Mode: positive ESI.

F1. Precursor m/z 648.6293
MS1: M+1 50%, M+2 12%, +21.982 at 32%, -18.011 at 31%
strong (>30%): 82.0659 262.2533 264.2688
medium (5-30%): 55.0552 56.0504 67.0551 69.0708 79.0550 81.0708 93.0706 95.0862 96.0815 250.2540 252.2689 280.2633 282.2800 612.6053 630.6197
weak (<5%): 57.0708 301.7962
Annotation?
Level 3: Cer 42:2;O2 | C42H81NO3 | [M+H]+. Only the total of carbons and double bonds is known. RT = 7.9 min CE 40.
Fragment ions: 282.2800: C18H36NO+ | 250.2540: C17H32N+ | 96.0815: C6H10N+ | 95.0862: C7H11+ | 93.0706: C7H9+ | 82.0659: C5H8N+ | 81.0708: C6H9+ | 79.0550: C6H7+ | 69.0708: C5H9+ | 67.0551: C5H7+ | 57.0708: C4H9+ | 56.0504: C3H6N+ | 55.0552: C4H7+

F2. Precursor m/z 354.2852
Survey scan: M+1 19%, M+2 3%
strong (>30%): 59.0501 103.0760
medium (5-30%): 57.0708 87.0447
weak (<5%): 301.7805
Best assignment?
C17H40NO6+; most likely C17H36O6 as [M+NH4]+. No structure assigned. Likely class: Organooxygen compounds. RT = 7.9 min CE 40.
Candidates for C17H36O6 [M+NH4]+, with the chance of each: CCCCOCCOCCOCOCCOCCOCCCC: 38% | not listed: 62%
Fragment ions: 103.0760: C5H11O2+ | 87.0447: C4H7O2+ | 59.0501: C3H7O+ | 57.0708: C4H9+

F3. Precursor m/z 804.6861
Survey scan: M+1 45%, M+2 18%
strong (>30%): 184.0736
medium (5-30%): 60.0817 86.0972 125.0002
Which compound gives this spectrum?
Lipid: PC O-38:0 (C46H94NO7P, [M+H]+). Only the total of carbons and double bonds is known. RT = 7.9 min CE 40.
Fragment ions: 184.0736: C5H15NO4P+ | 125.0002: C2H6O4P+ | 86.0972: C5H12N+ | 60.0817: C3H10N+

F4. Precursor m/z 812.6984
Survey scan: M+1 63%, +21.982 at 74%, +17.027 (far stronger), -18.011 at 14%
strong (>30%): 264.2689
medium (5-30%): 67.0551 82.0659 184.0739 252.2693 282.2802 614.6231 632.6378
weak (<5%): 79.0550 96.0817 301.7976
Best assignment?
Fragments are those of a hexosylceramide. Mass fits HexCer 18:1;O2/24:0, C48H93NO8, as [M+H]+. Double-bond positions are not determined. RT = 7.9 min CE 40.
Fragment ions: 632.6378: C42H82NO2+ (loss of C6H12O6) | 282.2802: C18H36NO+ | 252.2693: C17H34N+ | 96.0817: C6H10N+ | 82.0659: C5H8N+ | 79.0550: C6H7+ | 67.0551: C5H7+

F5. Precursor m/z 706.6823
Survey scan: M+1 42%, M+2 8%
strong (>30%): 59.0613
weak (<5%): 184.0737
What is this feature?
Level 4: C44H87N3O3 | [M+H]+. RT = 7.9 min CE 40.
Fragment ions: 59.0613: C2H7N2+

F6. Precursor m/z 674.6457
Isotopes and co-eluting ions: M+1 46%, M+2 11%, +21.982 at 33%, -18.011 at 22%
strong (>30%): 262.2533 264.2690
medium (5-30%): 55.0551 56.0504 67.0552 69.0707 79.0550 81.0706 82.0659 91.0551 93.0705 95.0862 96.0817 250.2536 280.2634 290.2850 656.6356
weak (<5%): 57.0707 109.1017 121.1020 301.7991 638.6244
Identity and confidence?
Lipid: Cer 44:3;O2 (C44H83NO3, [M+H]+). RT = 7.9 min CE 40.
Fragment ions: 250.2536: C17H32N+ | 121.1020: C9H13+ | 109.1017: C8H13+ | 96.0817: C6H10N+ | 95.0862: C7H11+ | 93.0705: C7H9+ | 91.0551: C7H7+ | 82.0659: C5H8N+ | 81.0706: C6H9+ | 79.0550: C6H7+ | 69.0707: C5H9+ | 67.0552: C5H7+ | 57.0707: C4H9+ | 56.0504: C3H6N+ | 55.0551: C4H7+

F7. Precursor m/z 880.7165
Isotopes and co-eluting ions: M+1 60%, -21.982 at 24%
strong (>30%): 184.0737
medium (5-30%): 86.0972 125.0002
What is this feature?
ether phosphatidylcholine; PC O-44:4; C52H98NO7P; [M+H]+. RT = 7.9 min CE 40.
Fragment ions: 184.0737: C5H15NO4P+ | 125.0002: C2H6O4P+ | 86.0972: C5H12N+

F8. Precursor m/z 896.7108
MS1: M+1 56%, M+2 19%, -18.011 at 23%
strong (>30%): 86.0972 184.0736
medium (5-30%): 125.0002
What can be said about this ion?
PC 44:3, C52H98NO8P, [M+H]+; phosphatidylcholine by its class-specific fragments. RT = 7.9 min CE 40.
Fragment ions: 184.0736: C5H15NO4P+ | 125.0002: C2H6O4P+ | 86.0972: C5H12N+

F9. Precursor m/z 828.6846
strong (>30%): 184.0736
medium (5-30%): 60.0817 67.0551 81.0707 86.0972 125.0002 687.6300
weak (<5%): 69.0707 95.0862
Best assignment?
[M+H]+ of PC O-40:2, C48H94NO7P (rule-based lipid annotation). RT = 7.9 min CE 40.
Fragment ions: 184.0736: C5H15NO4P+ | 125.0002: C2H6O4P+ | 95.0862: C7H11+ | 86.0972: C5H12N+ | 81.0707: C6H9+ | 69.0707: C5H9+ | 67.0551: C5H7+ | 60.0817: C3H10N+

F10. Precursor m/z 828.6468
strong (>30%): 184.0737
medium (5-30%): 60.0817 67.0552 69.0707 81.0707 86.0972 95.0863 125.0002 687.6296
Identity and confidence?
The ion is C47H91NO8P+. RT = 7.9 min CE 40.
Fragment ions: 184.0737: C5H15NO4P+ | 125.0002: C2H6O4P+ | 95.0863: C7H11+ | 86.0972: C5H12N+ | 81.0707: C6H9+ | 69.0707: C5H9+ | 67.0552: C5H7+ | 60.0817: C3H10N+

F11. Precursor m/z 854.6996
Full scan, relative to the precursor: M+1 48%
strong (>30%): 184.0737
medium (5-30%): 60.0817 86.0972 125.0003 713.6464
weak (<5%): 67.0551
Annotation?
Lipid: PC O-42:3 (C50H96NO7P, [M+H]+). Sum composition; the individual chains are not resolved. RT = 7.9 min CE 40.
Fragment ions: 713.6464: C47H85O4+ (loss of C3H12NO3P) | 184.0737: C5H15NO4P+ | 125.0003: C2H6O4P+ | 86.0972: C5H12N+ | 67.0551: C5H7+ | 60.0817: C3H10N+

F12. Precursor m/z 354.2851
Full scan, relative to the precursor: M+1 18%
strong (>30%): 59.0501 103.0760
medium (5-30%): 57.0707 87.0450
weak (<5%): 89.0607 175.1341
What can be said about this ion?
C17H40NO6+; most likely C17H36O6 as [M+NH4]+. No structure assigned. Likely class: Organooxygen compounds. RT = 7.9 min CE 40.
Candidates for C17H36O6 [M+NH4]+, with the chance of each: CCCCOCCOCCOCOCCOCCOCCCC: 38% | not listed: 62%
Fragment ions: 175.1341: C9H19O3+ (loss of C8H21NO3) | 103.0760: C5H11O2+ | 89.0607: C4H9O2+ | 87.0450: C4H7O2+ | 59.0501: C3H7O+ | 57.0707: C4H9+

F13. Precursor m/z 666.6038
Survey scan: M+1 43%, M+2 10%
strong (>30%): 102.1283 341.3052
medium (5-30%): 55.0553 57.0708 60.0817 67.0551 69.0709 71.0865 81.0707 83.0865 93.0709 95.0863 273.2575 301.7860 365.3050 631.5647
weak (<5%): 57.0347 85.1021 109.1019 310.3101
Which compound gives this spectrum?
The ion is C41H80NO5+. RT = 8.0 min CE 40.
Fragment ions: 109.1019: C8H13+ | 95.0863: C7H11+ | 93.0709: C7H9+ | 85.1021: C6H13+ | 83.0865: C6H11+ | 81.0707: C6H9+ | 71.0865: C5H11+ | 69.0709: C5H9+ | 67.0551: C5H7+ | 57.0708: C4H9+ | 57.0347: C3H5O+ | 55.0553: C4H7+

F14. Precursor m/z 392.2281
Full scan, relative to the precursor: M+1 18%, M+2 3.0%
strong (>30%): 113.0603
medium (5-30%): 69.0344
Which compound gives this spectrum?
C18H34NO8+; most likely C18H30O8 as [M+NH4]+. No structure assigned. RT = 8.0 min CE 40.
Candidates for C18H30O8 [M+NH4]+, with the chance of each: C=C(C)C(=O)OCCOCCOCCOCCOCCOC(=O)C(=C)C: 53% | not listed: 47%
Fragment ions: 113.0603: C6H9O2+ | 69.0344: C4H5O+

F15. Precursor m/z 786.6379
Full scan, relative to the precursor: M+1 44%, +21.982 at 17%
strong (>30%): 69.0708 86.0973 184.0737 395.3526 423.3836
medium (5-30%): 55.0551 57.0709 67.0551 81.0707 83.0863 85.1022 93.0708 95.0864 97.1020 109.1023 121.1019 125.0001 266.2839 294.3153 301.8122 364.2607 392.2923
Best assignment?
The ion is C45H89NO7P+. Likely class: Glycerophospholipids. RT = 8.0 min CE 40.
Fragment ions: 184.0737: C5H15NO4P+ | 125.0001: C2H6O4P+ | 121.1019: C9H13+ | 109.1023: C8H13+ | 97.1020: C7H13+ | 95.0864: C7H11+ | 93.0708: C7H9+ | 86.0973: C5H12N+ | 85.1022: C6H13+ | 83.0863: C6H11+ | 81.0707: C6H9+ | 69.0708: C5H9+ | 67.0551: C5H7+ | 57.0709: C4H9+ | 55.0551: C4H7+

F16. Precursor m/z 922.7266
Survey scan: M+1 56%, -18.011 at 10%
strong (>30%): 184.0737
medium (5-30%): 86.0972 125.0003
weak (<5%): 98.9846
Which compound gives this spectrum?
Level 3: PC 46:4 | C54H100NO8P | [M+H]+. RT = 8.0 min CE 40.
Fragment ions: 184.0737: C5H15NO4P+ | 125.0003: C2H6O4P+ | 98.9846: H4O4P+ | 86.0972: C5H12N+

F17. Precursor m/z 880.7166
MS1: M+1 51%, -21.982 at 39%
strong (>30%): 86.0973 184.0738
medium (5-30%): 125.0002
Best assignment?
[M+H]+ of PC O-44:4, C52H98NO7P (rule-based lipid annotation). RT = 8.0 min CE 40.
Fragment ions: 184.0738: C5H15NO4P+ | 125.0002: C2H6O4P+ | 86.0973: C5H12N+

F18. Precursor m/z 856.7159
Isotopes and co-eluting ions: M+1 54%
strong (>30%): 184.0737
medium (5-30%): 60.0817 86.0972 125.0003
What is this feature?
[M+H]+ of PC O-42:2, C50H98NO7P (rule-based lipid annotation). Sum composition; the individual chains are not resolved. RT = 8.0 min CE 40.
Fragment ions: 184.0737: C5H15NO4P+ | 125.0003: C2H6O4P+ | 86.0972: C5H12N+ | 60.0817: C3H10N+

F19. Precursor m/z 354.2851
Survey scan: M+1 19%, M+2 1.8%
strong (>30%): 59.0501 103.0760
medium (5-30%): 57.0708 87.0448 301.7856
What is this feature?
C17H40NO6+; most likely C17H36O6 as [M+NH4]+. No structure assigned. Likely class: Organooxygen compounds. RT = 8.0 min CE 40.
Candidates for C17H36O6 [M+NH4]+, with the chance of each: CCCCOCCOCCOCOCCOCCOCCCC: 38% | not listed: 62%
Fragment ions: 103.0760: C5H11O2+ | 87.0448: C4H7O2+ | 59.0501: C3H7O+ | 57.0708: C4H9+

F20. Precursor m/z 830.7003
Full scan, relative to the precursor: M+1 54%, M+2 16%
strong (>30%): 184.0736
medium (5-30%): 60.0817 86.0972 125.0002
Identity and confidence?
ether phosphatidylcholine; PC O-40:1; C48H96NO7P; [M+H]+. RT = 8.0 min CE 40.
Fragment ions: 184.0736: C5H15NO4P+ | 125.0002: C2H6O4P+ | 86.0972: C5H12N+ | 60.0817: C3H10N+

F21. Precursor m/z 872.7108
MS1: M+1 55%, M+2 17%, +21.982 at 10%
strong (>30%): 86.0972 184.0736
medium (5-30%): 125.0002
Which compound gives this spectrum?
phosphatidylcholine; PC 42:1; C50H98NO8P; [M+H]+. RT = 8.0 min CE 40.
Fragment ions: 184.0736: C5H15NO4P+ | 125.0002: C2H6O4P+ | 86.0972: C5H12N+

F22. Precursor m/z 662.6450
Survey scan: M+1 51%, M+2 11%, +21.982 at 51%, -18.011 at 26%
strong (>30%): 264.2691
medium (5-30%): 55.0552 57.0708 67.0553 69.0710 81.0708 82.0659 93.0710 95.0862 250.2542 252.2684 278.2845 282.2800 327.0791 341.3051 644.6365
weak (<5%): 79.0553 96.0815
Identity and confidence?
Head-group and chain ions give ceramide: Cer 18:1;O2/25:1, C43H83NO3, [M+H]+. RT = 8.0 min CE 40.
Fragment ions: 644.6365: C43H82NO2+ (loss of H2O) | 282.2800: C18H36NO+ | 250.2542: C17H32N+ | 96.0815: C6H10N+ | 95.0862: C7H11+ | 93.0710: C7H9+ | 82.0659: C5H8N+ | 81.0708: C6H9+ | 79.0553: C6H7+ | 69.0710: C5H9+ | 67.0553: C5H7+ | 57.0708: C4H9+ | 55.0552: C4H7+

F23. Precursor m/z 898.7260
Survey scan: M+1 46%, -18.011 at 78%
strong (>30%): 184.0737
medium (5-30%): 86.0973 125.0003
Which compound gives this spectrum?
phosphatidylcholine; PC 44:2; C52H100NO8P; [M+H]+. RT = 8.1 min CE 40.
Fragment ions: 184.0737: C5H15NO4P+ | 125.0003: C2H6O4P+ | 86.0973: C5H12N+

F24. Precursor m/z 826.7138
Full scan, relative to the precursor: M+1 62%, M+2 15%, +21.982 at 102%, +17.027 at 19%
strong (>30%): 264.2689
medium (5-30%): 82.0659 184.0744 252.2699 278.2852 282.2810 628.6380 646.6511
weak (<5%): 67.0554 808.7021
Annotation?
Head-group and chain ions give hexosylceramide: HexCer 18:1;O2/25:0, C49H95NO8, [M+H]+. RT = 8.1 min CE 40.
Fragment ions: 282.2810: C18H36NO+ | 278.2852: C19H36N+ | 252.2699: C17H34N+ | 82.0659: C5H8N+ | 67.0554: C5H7+

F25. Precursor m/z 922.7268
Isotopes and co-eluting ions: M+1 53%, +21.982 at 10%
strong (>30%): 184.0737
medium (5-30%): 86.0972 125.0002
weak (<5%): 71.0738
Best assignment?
[M+H]+ of PC 46:4, C54H100NO8P (rule-based lipid annotation). RT = 8.1 min CE 40.
Fragment ions: 184.0737: C5H15NO4P+ | 125.0002: C2H6O4P+ | 86.0972: C5H12N+

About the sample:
Species: Homo sapiens; Rickettsia parkeri
Mass spectrometer: Thermo Q Exactive HF hybrid Orbitrap
Material: A549 cells
Strain: A549
Time: 4 days
Treatment: Rickettsia parkeri infection
Project: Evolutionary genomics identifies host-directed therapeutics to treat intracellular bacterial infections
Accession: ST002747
